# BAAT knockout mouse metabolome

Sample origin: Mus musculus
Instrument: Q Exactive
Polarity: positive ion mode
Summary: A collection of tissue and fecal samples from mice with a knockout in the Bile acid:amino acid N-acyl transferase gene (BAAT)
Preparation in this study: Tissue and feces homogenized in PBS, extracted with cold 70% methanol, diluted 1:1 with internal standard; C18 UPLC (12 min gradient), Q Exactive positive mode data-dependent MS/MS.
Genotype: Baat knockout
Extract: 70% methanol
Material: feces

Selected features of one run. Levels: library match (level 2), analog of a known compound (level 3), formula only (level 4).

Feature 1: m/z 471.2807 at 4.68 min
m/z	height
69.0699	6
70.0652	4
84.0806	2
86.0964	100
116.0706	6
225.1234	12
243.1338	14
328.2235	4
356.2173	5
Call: C22H39N4O7+; most likely C22H38N4O7 as [M+H]+. No structure assigned.
Assigned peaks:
- m/z 69.0699 C5H9+
- m/z 86.0964 C5H12N+
- m/z 116.0706 C5H10NO2+
- m/z 225.1234 C11H17N2O3+
- m/z 243.1338 C11H19N2O4+
- m/z 356.2173 C17H30N3O5+

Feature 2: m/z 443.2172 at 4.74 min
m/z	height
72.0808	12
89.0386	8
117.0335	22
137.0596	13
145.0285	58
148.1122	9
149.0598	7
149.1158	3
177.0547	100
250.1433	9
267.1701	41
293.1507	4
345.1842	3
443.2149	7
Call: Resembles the [M+H]+ spectrum of Diferuloyl putrescine (COc1cc(C=CC(=O)NCCCCNC(=O)C=Cc2ccc(O)c(OC)c2)ccc1O, m/z 441.2020); the precursor differs by +H2. (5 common, 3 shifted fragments) That gives C24H30N2O6 ([M+H]+). The formula is firmer than the structure.
Assigned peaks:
- m/z 117.0335 C8H5O+
- m/z 145.0285 C9H5O2+
- m/z 149.0598 C9H9O2+
- m/z 177.0547 C10H9O3+
- m/z 250.1433 C14H20NO3+
- m/z 267.1701 C14H23N2O3+
- m/z 443.2149 C24H31N2O6+ precursor

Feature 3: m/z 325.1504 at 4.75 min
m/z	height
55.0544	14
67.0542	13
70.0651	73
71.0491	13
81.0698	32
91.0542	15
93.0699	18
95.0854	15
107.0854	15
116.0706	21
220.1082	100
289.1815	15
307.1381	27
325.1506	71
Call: C14H21N4O5+; most likely C14H20N4O5 as [M+H]+. No structure assigned. Class: Carboxylic acids and derivatives.
Possible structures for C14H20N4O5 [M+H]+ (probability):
- CC(=O)NC(CCCNc1nc(C)c(C(=O)O)c(C)n1)C(=O)O (in silico) 0.10
- other 0.90
Assigned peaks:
- m/z 55.0544 C4H7+
- m/z 67.0542 C5H7+
- m/z 70.0651 C4H8N+
- m/z 71.0491 C4H7O+
- m/z 81.0698 C6H9+
- m/z 91.0542 C7H7+
- m/z 93.0699 C7H9+
- m/z 95.0854 C7H11+
- m/z 107.0854 C8H11+
- m/z 116.0706 C5H10NO2+
- m/z 220.1082 C11H14N3O2+
- m/z 325.1506 C14H21N4O5+ precursor

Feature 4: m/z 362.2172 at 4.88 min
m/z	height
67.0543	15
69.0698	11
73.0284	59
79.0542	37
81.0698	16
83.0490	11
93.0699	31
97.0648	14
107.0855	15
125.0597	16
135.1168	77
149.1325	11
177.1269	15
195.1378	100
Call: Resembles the [M+NH4]+ spectrum of 2-[2-[(Z)-pent-2-enyl]-3-[3,4,5-trihydroxy-6-(hydroxymethyl)oxan-2-yl]oxycyclopentyl]acetic acid (CCC=CCC1C(CC(=O)O)CCC1OC1OC(CO)C(O)C(O)C1O, m/z 392.2279); the precursor differs by -CH2O. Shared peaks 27, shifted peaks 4. Formula C17H28O7, [M+NH4]+. Treat the relationship as a lead only.
Assigned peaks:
- m/z 67.0543 C5H7+
- m/z 69.0698 C5H9+
- m/z 79.0542 C6H7+
- m/z 81.0698 C6H9+
- m/z 83.0490 C5H7O+
- m/z 93.0699 C7H9+
- m/z 97.0648 C6H9O+
- m/z 107.0855 C8H11+
- m/z 125.0597 C7H9O2+
- m/z 135.1168 C10H15+
- m/z 149.1325 C11H17+
- m/z 177.1269 C12H17O+
- m/z 195.1378 C12H19O2+

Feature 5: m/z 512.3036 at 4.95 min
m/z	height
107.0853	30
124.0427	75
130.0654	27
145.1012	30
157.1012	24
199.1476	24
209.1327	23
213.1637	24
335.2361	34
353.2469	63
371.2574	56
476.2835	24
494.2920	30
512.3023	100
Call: Level 3: related to the [M+H]+ ion of (((3a,7a)-3,7-dihydroxy-12-oxo-24-oxocholan-24-yl)amino)ethanesulfonic acid, CC(CCC(=O)NCCS(=O)(=O)O)C1CCC2C3C(O)CC4CC(O)CCC4(C)C3CC(=O)C12C, with +CH2 -O (-1.9793 Da). 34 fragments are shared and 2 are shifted. That gives C27H45NO6S ([M+H]+). The scaffold is a hypothesis.
Assigned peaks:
- m/z 107.0853 C8H11+
- m/z 124.0427 C3H10NO2S+
- m/z 145.1012 C11H13+
- m/z 157.1012 C12H13+
- m/z 199.1476 C15H19+
- m/z 209.1327 C16H17+
- m/z 213.1637 C16H21+
- m/z 335.2361 C24H31O+
- m/z 353.2469 C24H33O2+
- m/z 512.3023 C27H46NO6S+ precursor

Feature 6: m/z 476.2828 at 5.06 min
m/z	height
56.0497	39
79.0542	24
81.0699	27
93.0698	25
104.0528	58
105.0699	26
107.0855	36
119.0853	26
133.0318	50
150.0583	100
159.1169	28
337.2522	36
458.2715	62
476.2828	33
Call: Tentative composition C27H42NO4S+. May be an in-source fragment.
Assigned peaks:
- m/z 56.0497 C3H6N+
- m/z 79.0542 C6H7+
- m/z 81.0699 C6H9+
- m/z 93.0698 C7H9+
- m/z 104.0528 C4H10NS+
- m/z 105.0699 C8H9+
- m/z 107.0855 C8H11+
- m/z 119.0853 C9H11+
- m/z 133.0318 C5H9O2S+
- m/z 150.0583 C5H12NO2S+
- m/z 159.1169 C12H15+
- m/z 337.2522 C24H33O+
- m/z 458.2715 C27H40NO3S+
- m/z 476.2828 C27H42NO4S+ precursor

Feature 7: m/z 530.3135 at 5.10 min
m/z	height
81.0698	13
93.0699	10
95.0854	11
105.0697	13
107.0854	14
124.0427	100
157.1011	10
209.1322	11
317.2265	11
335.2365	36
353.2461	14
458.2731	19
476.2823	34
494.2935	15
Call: C27H48NO7S+; most likely C27H47NO7S as [M+H]+. No structure assigned.
Assigned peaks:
- m/z 81.0698 C6H9+
- m/z 93.0699 C7H9+
- m/z 95.0854 C7H11+
- m/z 105.0697 C8H9+
- m/z 107.0854 C8H11+
- m/z 124.0427 C3H10NO2S+
- m/z 157.1011 C12H13+
- m/z 209.1322 C16H17+
- m/z 317.2265 C24H29+
- m/z 335.2365 C24H31O+
- m/z 353.2461 C24H33O2+
- m/z 458.2731 C27H40NO3S+
- m/z 476.2823 C27H42NO4S+
- m/z 494.2935 C27H44NO5S+

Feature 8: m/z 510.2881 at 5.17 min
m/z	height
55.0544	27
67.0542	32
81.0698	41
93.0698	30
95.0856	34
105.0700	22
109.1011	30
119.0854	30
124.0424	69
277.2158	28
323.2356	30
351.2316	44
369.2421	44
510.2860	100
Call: Tentative composition C27H44NO6S+.
Assigned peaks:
- m/z 55.0544 C4H7+
- m/z 67.0542 C5H7+
- m/z 81.0698 C6H9+
- m/z 93.0698 C7H9+
- m/z 95.0856 C7H11+
- m/z 105.0700 C8H9+
- m/z 109.1011 C8H13+
- m/z 119.0854 C9H11+
- m/z 124.0424 C3H10NO2S+
- m/z 277.2158 C18H29O2+
- m/z 323.2356 C23H31O+
- m/z 351.2316 C24H31O2+
- m/z 369.2421 C24H33O3+
- m/z 510.2860 C27H44NO6S+ precursor

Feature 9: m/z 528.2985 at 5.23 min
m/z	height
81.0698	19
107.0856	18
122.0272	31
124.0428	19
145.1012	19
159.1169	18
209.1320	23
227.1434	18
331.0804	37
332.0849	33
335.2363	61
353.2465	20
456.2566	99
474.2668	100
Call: C27H46NO7S+; most likely C27H45NO7S as [M+H]+. No structure assigned. Class: Steroids and steroid derivatives.
Assigned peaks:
- m/z 81.0698 C6H9+
- m/z 107.0856 C8H11+
- m/z 122.0272 C3H8NO2S+
- m/z 124.0428 C3H10NO2S+
- m/z 145.1012 C11H13+
- m/z 159.1169 C12H15+
- m/z 209.1320 C16H17+
- m/z 227.1434 C16H19O+
- m/z 335.2363 C24H31O+
- m/z 353.2465 C24H33O2+
- m/z 456.2566 C27H38NO3S+
- m/z 474.2668 C27H40NO4S+

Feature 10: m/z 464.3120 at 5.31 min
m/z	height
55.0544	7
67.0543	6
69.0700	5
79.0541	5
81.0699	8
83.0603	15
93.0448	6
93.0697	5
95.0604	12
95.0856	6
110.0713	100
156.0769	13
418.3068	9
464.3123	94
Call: Composition C25H42N3O5+; not identified further. Class: Carboxylic acids and derivatives.
Assigned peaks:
- m/z 55.0544 C4H7+
- m/z 67.0543 C5H7+
- m/z 69.0700 C5H9+
- m/z 79.0541 C6H7+
- m/z 81.0699 C6H9+
- m/z 83.0603 C4H7N2+
- m/z 93.0448 C5H5N2+
- m/z 93.0697 C7H9+
- m/z 95.0604 C5H7N2+
- m/z 95.0856 C7H11+
- m/z 110.0713 C5H8N3+
- m/z 156.0769 C6H10N3O2+
- m/z 418.3068 C24H40N3O3+
- m/z 464.3123 C25H42N3O5+ precursor

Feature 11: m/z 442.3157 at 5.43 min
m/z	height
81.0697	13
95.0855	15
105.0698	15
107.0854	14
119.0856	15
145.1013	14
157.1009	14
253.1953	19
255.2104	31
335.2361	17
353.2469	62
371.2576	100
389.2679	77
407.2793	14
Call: C24H44NO6+; most likely C24H40O6 as [M+NH4]+. No structure assigned.
Possible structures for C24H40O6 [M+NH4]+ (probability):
- 1b,3a,7b-Trihydroxy-5b-cholanoic acid, CC12CCC3C(C(O)CC4CC(O)CC(O)C43C)C1CCC2C(O)CCCC(=O)O 0.05
- CC(CC(O)C(=O)O)C1CC(O)C2C3C(O)CC4CC(O)CCC4(C)C3CCC12C 0.04
- CC(C(O)CC(=O)O)C1CCC2C3C(O)CC4CC(O)CCC4(C)C3CC(O)C12C 0.03
- other 0.88
Assigned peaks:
- m/z 81.0697 C6H9+
- m/z 95.0855 C7H11+
- m/z 105.0698 C8H9+
- m/z 107.0854 C8H11+
- m/z 119.0856 C9H11+
- m/z 145.1013 C11H13+
- m/z 157.1009 C12H13+
- m/z 353.2469 C24H33O2+
- m/z 371.2576 C24H35O3+
- m/z 389.2679 C24H37O4+
- m/z 407.2793 C24H39O5+

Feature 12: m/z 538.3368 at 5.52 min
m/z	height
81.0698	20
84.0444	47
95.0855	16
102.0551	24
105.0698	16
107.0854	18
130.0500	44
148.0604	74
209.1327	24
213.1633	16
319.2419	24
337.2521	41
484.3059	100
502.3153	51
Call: Glu-CA, C29H47NO8, [M+H]+, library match (level 2). SMILES CC(CCC(=O)NC(CCC(=O)O)C(=O)O)C1CCC2C3C(O)CC4CC(O)CCC4(C)C3CC(O)C12C Alternative with the same formula: Glu-aMCA (CC(CCC(=O)NC(CCC(=O)O)C(=O)O)C1CCC2C3C(O)C(O)C4CC(O)CCC4(C)C3CCC12C).
Assigned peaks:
- m/z 81.0698 C6H9+
- m/z 84.0444 C4H6NO+
- m/z 95.0855 C7H11+
- m/z 102.0551 C4H8NO2+
- m/z 107.0854 C8H11+
- m/z 130.0500 C5H8NO3+
- m/z 148.0604 C5H10NO4+
- m/z 209.1327 C16H17+
- m/z 213.1633 C16H21+
- m/z 484.3059 C29H42NO5+
- m/z 502.3153 C29H44NO6+

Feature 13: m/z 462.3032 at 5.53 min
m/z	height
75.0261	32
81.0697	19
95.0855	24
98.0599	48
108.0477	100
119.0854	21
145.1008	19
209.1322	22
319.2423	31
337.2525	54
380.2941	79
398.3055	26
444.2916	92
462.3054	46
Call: Tentative composition C27H44NO3S+.
Assigned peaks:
- m/z 75.0261 C3H7S+
- m/z 81.0697 C6H9+
- m/z 95.0855 C7H11+
- m/z 98.0599 C5H8NO+
- m/z 108.0477 C3H10NOS+
- m/z 119.0854 C9H11+
- m/z 145.1008 C11H13+
- m/z 209.1322 C16H17+
- m/z 319.2423 C24H31+
- m/z 337.2525 C24H33O+
- m/z 380.2941 C26H38NO+
- m/z 398.3055 C26H40NO2+
- m/z 444.2916 C27H42NO2S+
- m/z 462.3054 C27H44NO3S+ precursor

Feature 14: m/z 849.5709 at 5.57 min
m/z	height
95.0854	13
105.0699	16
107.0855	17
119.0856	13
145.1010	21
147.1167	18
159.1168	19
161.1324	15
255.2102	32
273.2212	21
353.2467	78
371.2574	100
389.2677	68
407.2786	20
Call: Composition C48H81O12+; not identified further. Class: Steroids and steroid derivatives.
Assigned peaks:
- m/z 95.0854 C7H11+
- m/z 105.0699 C8H9+
- m/z 107.0855 C8H11+
- m/z 119.0856 C9H11+
- m/z 145.1010 C11H13+
- m/z 147.1167 C11H15+
- m/z 159.1168 C12H15+
- m/z 161.1324 C12H17+
- m/z 255.2102 C19H27+
- m/z 273.2212 C19H29O+
- m/z 353.2467 C24H33O2+
- m/z 371.2574 C24H35O3+
- m/z 389.2677 C24H37O4+
- m/z 407.2786 C24H39O5+

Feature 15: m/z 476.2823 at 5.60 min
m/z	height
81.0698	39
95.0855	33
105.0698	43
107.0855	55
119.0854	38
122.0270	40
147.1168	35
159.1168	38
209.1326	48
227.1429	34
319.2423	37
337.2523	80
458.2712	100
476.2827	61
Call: Composition C27H42NO4S+; not identified further. Class: Steroids and steroid derivatives.
Assigned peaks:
- m/z 81.0698 C6H9+
- m/z 95.0855 C7H11+
- m/z 105.0698 C8H9+
- m/z 107.0855 C8H11+
- m/z 119.0854 C9H11+
- m/z 122.0270 C3H8NO2S+
- m/z 147.1168 C11H15+
- m/z 159.1168 C12H15+
- m/z 209.1326 C16H17+
- m/z 227.1429 C16H19O+
- m/z 319.2423 C24H31+
- m/z 337.2523 C24H33O+
- m/z 458.2712 C27H40NO3S+
- m/z 476.2827 C27H42NO4S+ precursor

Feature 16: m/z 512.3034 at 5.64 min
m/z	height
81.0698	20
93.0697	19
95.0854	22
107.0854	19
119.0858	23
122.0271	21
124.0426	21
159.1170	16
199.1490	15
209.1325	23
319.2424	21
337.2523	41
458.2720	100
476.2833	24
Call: Composition C27H46NO6S+; not identified further.
Assigned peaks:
- m/z 81.0698 C6H9+
- m/z 93.0697 C7H9+
- m/z 95.0854 C7H11+
- m/z 107.0854 C8H11+
- m/z 119.0858 C9H11+
- m/z 122.0271 C3H8NO2S+
- m/z 124.0426 C3H10NO2S+
- m/z 159.1170 C12H15+
- m/z 199.1490 C15H19+
- m/z 209.1325 C16H17+
- m/z 319.2424 C24H31+
- m/z 337.2523 C24H33O+
- m/z 458.2720 C27H40NO3S+
- m/z 476.2833 C27H42NO4S+

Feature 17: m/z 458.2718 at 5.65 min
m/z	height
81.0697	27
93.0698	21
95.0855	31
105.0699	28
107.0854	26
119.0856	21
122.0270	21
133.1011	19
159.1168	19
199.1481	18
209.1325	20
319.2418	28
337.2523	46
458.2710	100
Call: Tentative composition C27H40NO3S+. Co-elutes with 15, which gives this ion as a fragment: possibly formed in the source.
Assigned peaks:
- m/z 81.0697 C6H9+
- m/z 93.0698 C7H9+
- m/z 95.0855 C7H11+
- m/z 105.0699 C8H9+
- m/z 107.0854 C8H11+
- m/z 119.0856 C9H11+
- m/z 122.0270 C3H8NO2S+
- m/z 133.1011 C10H13+
- m/z 159.1168 C12H15+
- m/z 199.1481 C15H19+
- m/z 209.1325 C16H17+
- m/z 319.2418 C24H31+
- m/z 337.2523 C24H33O+
- m/z 458.2710 C27H40NO3S+ precursor

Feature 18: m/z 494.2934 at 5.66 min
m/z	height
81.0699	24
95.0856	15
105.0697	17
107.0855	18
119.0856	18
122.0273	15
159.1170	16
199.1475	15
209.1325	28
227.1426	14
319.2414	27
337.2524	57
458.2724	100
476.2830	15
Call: Composition C27H44NO5S+; not identified further.
Assigned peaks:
- m/z 81.0699 C6H9+
- m/z 95.0856 C7H11+
- m/z 105.0697 C8H9+
- m/z 107.0855 C8H11+
- m/z 119.0856 C9H11+
- m/z 122.0273 C3H8NO2S+
- m/z 159.1170 C12H15+
- m/z 199.1475 C15H19+
- m/z 209.1325 C16H17+
- m/z 227.1426 C16H19O+
- m/z 319.2414 C24H31+
- m/z 337.2524 C24H33O+
- m/z 458.2724 C27H40NO3S+
- m/z 476.2830 C27H42NO4S+

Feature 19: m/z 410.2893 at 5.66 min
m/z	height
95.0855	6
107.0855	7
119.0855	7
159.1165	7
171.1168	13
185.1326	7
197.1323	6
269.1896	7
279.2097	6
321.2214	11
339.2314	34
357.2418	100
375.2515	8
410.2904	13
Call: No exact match. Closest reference: 3-Dehydrocholic acid, CC(CCC(=O)O)C1CCC2C3C(O)CC4CC(=O)CCC4(C)C3CC(O)C12C ([M+NH4]+ 424.3057), shifted by -14.0157 (-CH2). 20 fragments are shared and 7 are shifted. Formula C23H36O5, [M+NH4]+. Probably one CH2 fewer (demethylated form or lower homolog); the site is not known. The link is tentative.
Assigned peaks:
- m/z 95.0855 C7H11+
- m/z 107.0855 C8H11+
- m/z 119.0855 C9H11+
- m/z 159.1165 C12H15+
- m/z 171.1168 C13H15+
- m/z 185.1326 C14H17+
- m/z 197.1323 C15H17+
- m/z 321.2214 C23H29O+
- m/z 339.2314 C23H31O2+
- m/z 357.2418 C23H33O3+
- m/z 410.2904 C23H40NO5+ precursor

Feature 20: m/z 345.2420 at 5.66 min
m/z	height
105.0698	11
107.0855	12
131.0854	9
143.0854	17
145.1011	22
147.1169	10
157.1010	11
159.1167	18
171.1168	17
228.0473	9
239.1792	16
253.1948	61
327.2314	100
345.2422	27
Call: Composition C22H33O3+; not identified further. Class: Steroids and steroid derivatives.
Assigned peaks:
- m/z 105.0698 C8H9+
- m/z 107.0855 C8H11+
- m/z 131.0854 C10H11+
- m/z 143.0854 C11H11+
- m/z 145.1011 C11H13+
- m/z 147.1169 C11H15+
- m/z 157.1010 C12H13+
- m/z 159.1167 C12H15+
- m/z 171.1168 C13H15+
- m/z 239.1792 C18H23+
- m/z 253.1948 C19H25+
- m/z 327.2314 C22H31O2+
- m/z 345.2422 C22H33O3+ precursor

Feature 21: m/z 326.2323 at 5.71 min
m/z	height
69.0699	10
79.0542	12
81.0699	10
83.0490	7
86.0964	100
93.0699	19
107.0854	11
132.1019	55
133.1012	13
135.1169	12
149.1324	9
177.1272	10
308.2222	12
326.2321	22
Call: C18H32NO4+; most likely C18H31NO4 as [M+H]+. No structure assigned. Class: Carboxylic acids and derivatives.
Possible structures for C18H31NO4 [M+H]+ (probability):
- N-<9,10-dihydrojasmonoyl>-(S)-isoleucine, CCCCCC1C(=O)CCC1CC(=O)NC(C(=O)O)C(C)CC 0.21
- other 0.79
Assigned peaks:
- m/z 69.0699 C5H9+
- m/z 79.0542 C6H7+
- m/z 81.0699 C6H9+
- m/z 83.0490 C5H7O+
- m/z 86.0964 C5H12N+
- m/z 93.0699 C7H9+
- m/z 107.0854 C8H11+
- m/z 132.1019 C6H14NO2+
- m/z 133.1012 C10H13+
- m/z 135.1169 C10H15+
- m/z 149.1324 C11H17+
- m/z 177.1272 C12H17O+
- m/z 308.2222 C18H30NO3+
- m/z 326.2321 C18H32NO4+ precursor

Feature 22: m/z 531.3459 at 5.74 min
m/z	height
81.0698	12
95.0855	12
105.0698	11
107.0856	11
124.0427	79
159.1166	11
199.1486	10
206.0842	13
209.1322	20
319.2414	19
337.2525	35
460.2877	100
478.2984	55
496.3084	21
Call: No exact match. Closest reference: Taurocholic acid, CC(CCC(=O)NCCS(=O)(=O)O)C1CCC2C3C(O)CC4CC(O)CCC4(C)C3CC(O)C12C ([M+NH4]+ 533.3255), shifted by -1.9793 (+CH2 -O). 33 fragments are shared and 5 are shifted. Likely C27H47NO6S, observed as [M+NH4]+. Treat the relationship as a lead only.
Assigned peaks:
- m/z 81.0698 C6H9+
- m/z 95.0855 C7H11+
- m/z 105.0698 C8H9+
- m/z 107.0856 C8H11+
- m/z 124.0427 C3H10NO2S+
- m/z 159.1166 C12H15+
- m/z 199.1486 C15H19+
- m/z 206.0842 C8H16NO3S+
- m/z 460.2877 C27H42NO3S+
- m/z 478.2984 C27H44NO4S+
- m/z 496.3084 C27H46NO5S+

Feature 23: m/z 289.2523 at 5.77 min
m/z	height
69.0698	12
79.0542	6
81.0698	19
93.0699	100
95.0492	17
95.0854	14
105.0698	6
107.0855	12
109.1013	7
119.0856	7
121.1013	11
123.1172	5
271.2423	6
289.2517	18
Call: Composition C20H33O+; not identified further. Class: Prenol lipids.
Assigned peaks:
- m/z 69.0698 C5H9+
- m/z 79.0542 C6H7+
- m/z 81.0698 C6H9+
- m/z 93.0699 C7H9+
- m/z 95.0492 C6H7O+
- m/z 95.0854 C7H11+
- m/z 105.0698 C8H9+
- m/z 107.0855 C8H11+
- m/z 109.1013 C8H13+
- m/z 119.0856 C9H11+
- m/z 121.1013 C9H13+
- m/z 123.1172 C9H15+
- m/z 271.2423 C20H31+
- m/z 289.2517 C20H33O+ precursor

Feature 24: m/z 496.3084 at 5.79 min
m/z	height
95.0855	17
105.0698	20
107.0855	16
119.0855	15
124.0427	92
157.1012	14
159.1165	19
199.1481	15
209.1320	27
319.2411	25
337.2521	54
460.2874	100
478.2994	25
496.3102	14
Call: Composition C27H46NO5S+; not identified further. Class: Steroids and steroid derivatives.
Assigned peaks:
- m/z 95.0855 C7H11+
- m/z 105.0698 C8H9+
- m/z 107.0855 C8H11+
- m/z 119.0855 C9H11+
- m/z 124.0427 C3H10NO2S+
- m/z 157.1012 C12H13+
- m/z 159.1165 C12H15+
- m/z 199.1481 C15H19+
- m/z 209.1320 C16H17+
- m/z 319.2411 C24H31+
- m/z 337.2521 C24H33O+
- m/z 460.2874 C27H42NO3S+
- m/z 478.2994 C27H44NO4S+
- m/z 496.3102 C27H46NO5S+ precursor

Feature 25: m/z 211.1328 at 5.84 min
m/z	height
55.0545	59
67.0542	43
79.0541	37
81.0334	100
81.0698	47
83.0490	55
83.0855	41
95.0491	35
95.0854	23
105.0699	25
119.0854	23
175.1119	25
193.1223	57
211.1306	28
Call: Composition C12H19O3+; not identified further.
Assigned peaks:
- m/z 55.0545 C4H7+
- m/z 67.0542 C5H7+
- m/z 79.0541 C6H7+
- m/z 81.0334 C5H5O+
- m/z 81.0698 C6H9+
- m/z 83.0490 C5H7O+
- m/z 83.0855 C6H11+
- m/z 95.0491 C6H7O+
- m/z 95.0854 C7H11+
- m/z 105.0699 C8H9+
- m/z 119.0854 C9H11+
- m/z 175.1119 C12H15O+
- m/z 193.1223 C12H17O2+
- m/z 211.1306 C12H19O3+ precursor

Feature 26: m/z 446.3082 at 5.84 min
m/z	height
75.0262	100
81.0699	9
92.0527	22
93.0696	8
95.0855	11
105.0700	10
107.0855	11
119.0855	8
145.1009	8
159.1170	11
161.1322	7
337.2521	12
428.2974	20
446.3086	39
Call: Tentative composition C27H44NO2S+.
Assigned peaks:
- m/z 75.0262 C3H7S+
- m/z 81.0699 C6H9+
- m/z 92.0527 C3H10NS+
- m/z 93.0696 C7H9+
- m/z 95.0855 C7H11+
- m/z 105.0700 C8H9+
- m/z 107.0855 C8H11+
- m/z 119.0855 C9H11+
- m/z 145.1009 C11H13+
- m/z 159.1170 C12H15+
- m/z 161.1322 C12H17+
- m/z 337.2521 C24H33O+
- m/z 428.2974 C27H42NOS+
- m/z 446.3086 C27H44NO2S+ precursor

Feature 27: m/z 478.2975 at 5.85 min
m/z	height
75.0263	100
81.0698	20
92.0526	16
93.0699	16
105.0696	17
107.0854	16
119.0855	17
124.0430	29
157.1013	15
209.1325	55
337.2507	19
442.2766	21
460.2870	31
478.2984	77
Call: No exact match. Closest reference: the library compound, CSCCNC1CCC2(C)C(C1)CC(O)C1C2CC(O)C2(C)C(C(C)CCC(=O)O)CCC12 ([M+H]+ 482.3299), shifted by -4.0313 (-H4). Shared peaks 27, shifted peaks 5. Formula C27H43NO4S, [M+H]+. Treat the relationship as a lead only. Possibly an in-source product of 24.
Assigned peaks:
- m/z 75.0263 C3H7S+
- m/z 81.0698 C6H9+
- m/z 92.0526 C3H10NS+
- m/z 93.0699 C7H9+
- m/z 105.0696 C8H9+
- m/z 107.0854 C8H11+
- m/z 119.0855 C9H11+
- m/z 157.1013 C12H13+
- m/z 209.1325 C16H17+
- m/z 442.2766 C27H40NO2S+
- m/z 460.2870 C27H42NO3S+
- m/z 478.2984 C27H44NO4S+ precursor

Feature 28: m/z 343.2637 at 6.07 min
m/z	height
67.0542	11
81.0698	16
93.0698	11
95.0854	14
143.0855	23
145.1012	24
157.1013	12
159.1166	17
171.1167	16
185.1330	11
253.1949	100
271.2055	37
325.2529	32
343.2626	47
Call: Composition C23H35O2+; not identified further. Class: Steroids and steroid derivatives.
Assigned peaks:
- m/z 67.0542 C5H7+
- m/z 81.0698 C6H9+
- m/z 93.0698 C7H9+
- m/z 95.0854 C7H11+
- m/z 143.0855 C11H11+
- m/z 145.1012 C11H13+
- m/z 157.1013 C12H13+
- m/z 159.1166 C12H15+
- m/z 171.1167 C13H15+
- m/z 185.1330 C14H17+
- m/z 253.1949 C19H25+
- m/z 271.2055 C19H27O+
- m/z 325.2529 C23H33O+
- m/z 343.2626 C23H35O2+ precursor

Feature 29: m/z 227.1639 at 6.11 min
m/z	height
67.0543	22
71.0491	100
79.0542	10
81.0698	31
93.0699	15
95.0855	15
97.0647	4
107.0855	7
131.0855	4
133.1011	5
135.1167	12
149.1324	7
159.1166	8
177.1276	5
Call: Composition C13H23O3+; not identified further. Class: Fatty Acyls.
Assigned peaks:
- m/z 67.0543 C5H7+
- m/z 71.0491 C4H7O+
- m/z 79.0542 C6H7+
- m/z 81.0698 C6H9+
- m/z 93.0699 C7H9+
- m/z 95.0855 C7H11+
- m/z 97.0647 C6H9O+
- m/z 107.0855 C8H11+
- m/z 131.0855 C10H11+
- m/z 133.1011 C10H13+
- m/z 135.1167 C10H15+
- m/z 149.1324 C11H17+
- m/z 159.1166 C12H15+
- m/z 177.1276 C12H17O+

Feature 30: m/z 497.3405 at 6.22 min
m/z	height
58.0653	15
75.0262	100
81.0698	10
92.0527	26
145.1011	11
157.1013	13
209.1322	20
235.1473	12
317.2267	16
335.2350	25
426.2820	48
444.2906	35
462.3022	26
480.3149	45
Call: Composition C27H49N2O4S+; not identified further. Class: Steroids and steroid derivatives.
Assigned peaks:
- m/z 58.0653 C3H8N+
- m/z 75.0262 C3H7S+
- m/z 81.0698 C6H9+
- m/z 92.0527 C3H10NS+
- m/z 145.1011 C11H13+
- m/z 157.1013 C12H13+
- m/z 335.2350 C16H35N2O3S+
- m/z 426.2820 C27H40NOS+
- m/z 462.3022 C27H44NO3S+
- m/z 480.3149 C27H46NO4S+

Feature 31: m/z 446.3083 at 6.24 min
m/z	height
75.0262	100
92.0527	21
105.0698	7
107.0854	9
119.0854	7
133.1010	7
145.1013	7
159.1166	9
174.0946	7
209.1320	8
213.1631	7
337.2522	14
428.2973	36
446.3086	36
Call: Tentative composition C27H44NO2S+.
Assigned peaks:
- m/z 75.0262 C3H7S+
- m/z 92.0527 C3H10NS+
- m/z 105.0698 C8H9+
- m/z 107.0854 C8H11+
- m/z 119.0854 C9H11+
- m/z 133.1010 C10H13+
- m/z 145.1013 C11H13+
- m/z 159.1166 C12H15+
- m/z 174.0946 C8H16NOS+
- m/z 209.1320 C16H17+
- m/z 213.1631 C16H21+
- m/z 337.2522 C24H33O+
- m/z 428.2973 C27H42NOS+
- m/z 446.3086 C27H44NO2S+ precursor

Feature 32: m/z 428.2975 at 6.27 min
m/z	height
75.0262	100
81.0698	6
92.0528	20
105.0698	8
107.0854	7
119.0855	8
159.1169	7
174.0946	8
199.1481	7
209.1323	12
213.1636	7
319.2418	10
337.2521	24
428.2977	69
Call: Tentative composition C27H42NOS+.
Assigned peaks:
- m/z 75.0262 C3H7S+
- m/z 81.0698 C6H9+
- m/z 92.0528 C3H10NS+
- m/z 105.0698 C8H9+
- m/z 107.0854 C8H11+
- m/z 119.0855 C9H11+
- m/z 159.1169 C12H15+
- m/z 174.0946 C8H16NOS+
- m/z 199.1481 C15H19+
- m/z 209.1323 C16H17+
- m/z 213.1636 C16H21+
- m/z 319.2418 C24H31+
- m/z 337.2521 C24H33O+
- m/z 428.2977 C27H42NOS+ precursor

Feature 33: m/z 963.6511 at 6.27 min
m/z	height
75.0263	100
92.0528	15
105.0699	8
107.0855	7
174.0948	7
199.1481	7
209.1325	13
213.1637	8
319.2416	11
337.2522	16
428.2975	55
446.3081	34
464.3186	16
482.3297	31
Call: Composition C54H95N2O8S2+; not identified further. Class: Steroids and steroid derivatives.
Possible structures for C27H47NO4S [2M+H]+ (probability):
- CSCCNC(=O)CCC(C)C1CCC2C3C(O)CC4CC(O)CCC4(C)C3CC(O)C12C 0.30
- CSCCNC(=O)CCC(C)C1CCC2C3C(O)C(O)C4CC(O)CCC4(C)C3CCC12C 0.06
- other 0.64
Assigned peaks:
- m/z 75.0263 C3H7S+
- m/z 92.0528 C3H10NS+
- m/z 105.0699 C8H9+
- m/z 107.0855 C8H11+
- m/z 174.0948 C8H16NOS+
- m/z 199.1481 C15H19+
- m/z 213.1637 C16H21+
- m/z 428.2975 C27H42NOS+
- m/z 446.3081 C27H44NO2S+
- m/z 464.3186 C27H46NO3S+
- m/z 482.3297 C27H48NO4S+
